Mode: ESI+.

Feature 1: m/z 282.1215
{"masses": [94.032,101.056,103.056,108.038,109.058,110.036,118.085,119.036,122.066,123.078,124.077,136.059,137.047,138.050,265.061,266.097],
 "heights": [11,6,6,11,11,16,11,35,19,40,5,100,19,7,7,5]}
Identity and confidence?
Ion C11H16N5O4+, likely [M+H]+ of C11H15N5O4; structure open. Retention 2.1 min.
Peak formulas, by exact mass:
  103.056 C8H7+
  124.077 C7H10NO+
  137.047 C5H5N4O+
Candidates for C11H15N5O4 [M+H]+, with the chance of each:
  11% 3'-O-Methyladenosine, COC1C(CO)OC(n2cnc3c(N)ncnc32)C1O
  4% CC1(O)C(CO)OC(n2cnc3c(N)ncnc32)C1O
  85% none of these

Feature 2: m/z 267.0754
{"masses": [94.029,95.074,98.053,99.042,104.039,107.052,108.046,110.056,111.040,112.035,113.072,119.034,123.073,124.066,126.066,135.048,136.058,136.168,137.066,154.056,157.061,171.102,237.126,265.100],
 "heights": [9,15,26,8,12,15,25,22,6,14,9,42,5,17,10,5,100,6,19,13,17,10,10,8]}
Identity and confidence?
Unassigned. Retention 2.2 min.

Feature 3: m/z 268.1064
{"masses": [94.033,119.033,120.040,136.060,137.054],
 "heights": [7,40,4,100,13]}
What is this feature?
Ion C10H14N5O4+, likely [M+H]+ of C10H13N5O4; structure open. Likely class: Purine nucleosides. Retention 2.6 min.
Peak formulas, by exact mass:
  119.033 C4H7O4+
Candidates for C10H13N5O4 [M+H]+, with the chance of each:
  30% Adenosine, Nc1ncnc2c1ncn2C1OC(CO)C(O)C1O
  5% Nc1ncnc2c1ncn2C(CO)OC(C=O)CO
  5% 4-(6-aminopurin-9-yl)-2-(hydroxymethyl)oxolane-3,4-diol, Nc1ncnc2c1ncn2C1(O)COC(CO)C1O
  3% 2-(hydroxymethyl)-5-(2-imino-1H-purin-9-yl)oxolane-3,4-diol, N=c1nc2c(c[nH]1)ncn2C1OC(CO)C(O)C1O
  57% none of these

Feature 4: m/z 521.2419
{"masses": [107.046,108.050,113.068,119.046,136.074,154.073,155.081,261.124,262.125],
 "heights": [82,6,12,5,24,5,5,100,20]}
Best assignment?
Ion formula C28H33N4O6+; adduct and structure open. Retention 5.5 min.
Peak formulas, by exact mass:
  107.046 C2H7N2O3+
  119.046 C3H7N2O3+
  154.073 C4H12NO5+
  155.081 C7H11N2O2+
  261.124 C14H17N2O3+

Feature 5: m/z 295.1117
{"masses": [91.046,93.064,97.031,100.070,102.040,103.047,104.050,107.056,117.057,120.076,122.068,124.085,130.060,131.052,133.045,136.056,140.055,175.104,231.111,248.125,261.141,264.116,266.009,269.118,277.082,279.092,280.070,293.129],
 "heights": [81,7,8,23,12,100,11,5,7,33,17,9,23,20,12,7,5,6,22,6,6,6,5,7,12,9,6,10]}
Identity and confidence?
No annotation. Retention 5.8 min.

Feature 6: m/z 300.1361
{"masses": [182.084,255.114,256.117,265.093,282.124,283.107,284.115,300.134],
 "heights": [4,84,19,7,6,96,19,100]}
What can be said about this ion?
Ion C16H18N3O3+, likely [M+H]+ of C16H17N3O3; structure open. Retention 6.4 min.
Peak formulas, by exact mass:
  255.114 C15H15N2O2+
  282.124 C16H16N3O2+
  283.107 C16H15N2O3+
  300.134 precursor

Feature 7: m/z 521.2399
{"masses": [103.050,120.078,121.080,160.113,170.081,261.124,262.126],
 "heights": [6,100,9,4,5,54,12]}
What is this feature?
Ion formula C28H33N4O6+; adduct and structure open. Likely class: Carboxylic acids and derivatives. Retention 6.8 min.
Peak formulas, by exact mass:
  103.050 C3H7N2O2+
  160.113 C11H14N+
  170.081 C8H12NO3+
  261.124 C14H17N2O3+

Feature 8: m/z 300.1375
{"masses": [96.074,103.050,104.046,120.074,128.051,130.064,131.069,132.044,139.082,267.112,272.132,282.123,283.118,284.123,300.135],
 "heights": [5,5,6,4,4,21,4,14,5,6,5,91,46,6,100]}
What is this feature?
Ion C16H18N3O3+, likely [M+H]+ of C16H17N3O3; structure open. Retention 7.9 min.
Peak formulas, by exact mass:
  103.050 C3H7N2O2+
  132.044 C8H6NO+
  282.123 C16H16N3O2+
  300.135 precursor
Candidates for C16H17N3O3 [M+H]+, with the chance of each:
  48% O=C1C2CC3(O)c4ccccc4NC3N2C(=O)C2CCCN12
  52% none of these

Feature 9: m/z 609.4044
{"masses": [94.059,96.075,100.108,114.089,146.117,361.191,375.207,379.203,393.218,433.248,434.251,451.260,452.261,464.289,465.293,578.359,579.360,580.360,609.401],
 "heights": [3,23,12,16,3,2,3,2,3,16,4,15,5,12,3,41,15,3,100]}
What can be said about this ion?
Unassigned. Retention 8.2 min.

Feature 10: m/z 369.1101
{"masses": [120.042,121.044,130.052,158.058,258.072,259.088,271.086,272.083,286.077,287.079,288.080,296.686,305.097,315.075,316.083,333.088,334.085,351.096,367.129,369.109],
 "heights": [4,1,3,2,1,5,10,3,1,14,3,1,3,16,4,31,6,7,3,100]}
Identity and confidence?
Ion C19H17N2O6+, likely [M+H]+ of C19H16N2O6; structure open. Retention 8.4 min.
Peak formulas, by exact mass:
  259.088 C17H11N2O+
  271.086 C18H11N2O+
  316.083 C16H14NO6+
  333.088 C19H13N2O4+
  351.096 C19H15N2O5+
  369.109 precursor

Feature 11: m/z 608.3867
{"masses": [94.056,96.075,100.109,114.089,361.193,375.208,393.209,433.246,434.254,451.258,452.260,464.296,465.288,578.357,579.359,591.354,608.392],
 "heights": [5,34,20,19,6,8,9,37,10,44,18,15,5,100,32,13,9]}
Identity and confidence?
Unassigned. Retention 8.6 min.

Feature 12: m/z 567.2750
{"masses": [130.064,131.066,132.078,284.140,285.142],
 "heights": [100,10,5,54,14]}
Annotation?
Ion formula C32H35N6O4+; adduct and structure open. Likely class: Carboxylic acids and derivatives. Retention 8.7 min.
Peak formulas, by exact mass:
  132.078 C4H10N3O2+
  284.140 C16H18N3O2+

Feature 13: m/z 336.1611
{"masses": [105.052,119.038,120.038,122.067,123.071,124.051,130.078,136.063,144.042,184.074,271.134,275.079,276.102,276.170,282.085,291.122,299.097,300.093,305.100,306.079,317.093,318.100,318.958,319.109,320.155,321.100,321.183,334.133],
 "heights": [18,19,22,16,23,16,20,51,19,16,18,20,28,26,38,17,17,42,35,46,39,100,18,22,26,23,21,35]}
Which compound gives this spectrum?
No confident match or formula. Retention 8.7 min.

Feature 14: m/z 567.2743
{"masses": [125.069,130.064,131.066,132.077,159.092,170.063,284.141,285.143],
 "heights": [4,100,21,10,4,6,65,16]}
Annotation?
Ion formula C32H35N6O4+; adduct and structure open. Likely class: Carboxylic acids and derivatives. Retention 9.3 min.
Peak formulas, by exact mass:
  130.064 C9H8N+
  132.077 C4H10N3O2+
  159.092 C10H11N2+

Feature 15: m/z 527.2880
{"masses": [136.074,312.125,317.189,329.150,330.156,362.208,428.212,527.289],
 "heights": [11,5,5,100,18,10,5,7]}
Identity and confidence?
Ion C28H39N4O6+, likely [M+H]+ of C28H38N4O6; structure open. Likely class: Polypeptides. Retention 10.2 min.
Peak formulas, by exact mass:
  312.125 C18H18NO4+
  329.150 C18H21N2O4+
  362.208 C19H28N3O4+
  527.289 precursor
Candidates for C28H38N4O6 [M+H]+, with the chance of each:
  10% CC(C)C(N)C(=O)NC(C(=O)NC(Cc1ccc(O)cc1)C(=O)NC(Cc1ccccc1)C(=O)O)C(C)C (in silico)
  90% none of these

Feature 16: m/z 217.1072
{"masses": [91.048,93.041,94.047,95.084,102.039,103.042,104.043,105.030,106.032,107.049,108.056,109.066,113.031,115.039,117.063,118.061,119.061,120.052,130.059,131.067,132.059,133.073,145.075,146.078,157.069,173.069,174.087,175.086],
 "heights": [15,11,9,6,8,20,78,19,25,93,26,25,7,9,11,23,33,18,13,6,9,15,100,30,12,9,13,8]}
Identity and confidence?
Not annotated. Retention 11.0 min.

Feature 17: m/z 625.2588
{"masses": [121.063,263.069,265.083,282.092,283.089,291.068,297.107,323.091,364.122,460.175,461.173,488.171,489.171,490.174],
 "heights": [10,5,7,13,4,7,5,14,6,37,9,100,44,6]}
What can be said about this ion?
Ion C36H37N2O8+, likely [M+H]+ of C36H36N2O8; structure open. Retention 12.2 min.
Peak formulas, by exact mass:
  265.083 C12H13N2O5+
  282.092 C20H12NO+
  283.089 C19H11N2O+
  297.107 C13H17N2O6+
  323.091 C19H15O5+
  488.171 C28H26NO7+
Candidates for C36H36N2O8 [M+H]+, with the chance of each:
  11% Cannabisin D, COc1cc(C2c3cc(O)c(OC)cc3C=C(C(=O)NCCc3ccc(O)cc3)C2C(=O)NCCc2ccc(O)cc2)ccc1O
  5% COc1cc(C2c3cc(O)c(OC)cc3C(=CC(=O)NCCc3ccc(O)cc3)C2C(=O)NCCc2ccc(O)cc2)ccc1O
  3% Grossamide or its isomer, COc1cc(C2Oc3c(OC)cc(C=CC(=O)NCCc4ccc(O)cc4)cc3C2C(=O)NCCc2ccc(O)cc2)ccc1O
  3% COc1cc(C=C(C(=O)NCCc2ccc(O)cc2)C(=Cc2ccc(O)c(OC)c2)C(=O)NCCc2ccc(O)cc2)ccc1O
  78% none of these

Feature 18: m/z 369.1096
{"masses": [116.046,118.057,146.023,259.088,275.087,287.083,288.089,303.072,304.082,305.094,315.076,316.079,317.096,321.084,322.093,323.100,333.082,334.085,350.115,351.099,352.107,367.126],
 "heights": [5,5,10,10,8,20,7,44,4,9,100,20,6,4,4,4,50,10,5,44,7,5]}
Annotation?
Ion C19H17N2O6+, likely [M+H]+ of C19H16N2O6; structure open. Retention 12.3 min.
Peak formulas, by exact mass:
  259.088 C17H11N2O+
  287.083 C18H11N2O2+
  304.082 C15H14NO6+
  305.094 C18H13N2O3+
  315.076 C19H11N2O3+
  321.084 C18H13N2O4+
  323.100 C18H15N2O4+
  351.099 C19H15N2O5+

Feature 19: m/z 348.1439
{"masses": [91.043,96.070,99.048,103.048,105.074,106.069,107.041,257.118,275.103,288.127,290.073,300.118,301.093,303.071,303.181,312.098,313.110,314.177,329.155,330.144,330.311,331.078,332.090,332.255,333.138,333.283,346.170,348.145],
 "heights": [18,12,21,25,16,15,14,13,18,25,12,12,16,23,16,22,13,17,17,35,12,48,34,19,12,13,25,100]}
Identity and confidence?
Not annotated. Retention 12.6 min.

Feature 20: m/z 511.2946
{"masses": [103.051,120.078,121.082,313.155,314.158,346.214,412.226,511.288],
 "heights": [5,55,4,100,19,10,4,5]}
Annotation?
Ion C28H39N4O5+, likely [M+H]+ of C28H38N4O5; structure open. Likely class: Polypeptides. Retention 12.9 min.
Peak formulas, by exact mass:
  103.051 C3H7N2O2+
  313.155 C18H21N2O3+
  412.226 C23H30N3O4+
  511.288 precursor
Candidates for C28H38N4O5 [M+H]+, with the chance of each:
  18% CC(C)C(N)C(=O)NC(C(=O)NC(Cc1ccccc1)C(=O)NC(Cc1ccccc1)C(=O)O)C(C)C (in silico)
  82% none of these

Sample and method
The study covers: Salinispora, Pseudomonas stutzeri, Pseudomonas plecoglossicida, Bacillus velezensis
Mass spectrometer: micrOTOF-Q II
Preparation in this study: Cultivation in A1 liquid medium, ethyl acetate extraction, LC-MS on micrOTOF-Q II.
Sample: extract: ethyl acetate; material: culture extract; medium: A1 liquid medium
Data set: Dataset Creation from GNPS Molcular Networking - LOTE03
Tags: Marine, Bacteria
MassIVE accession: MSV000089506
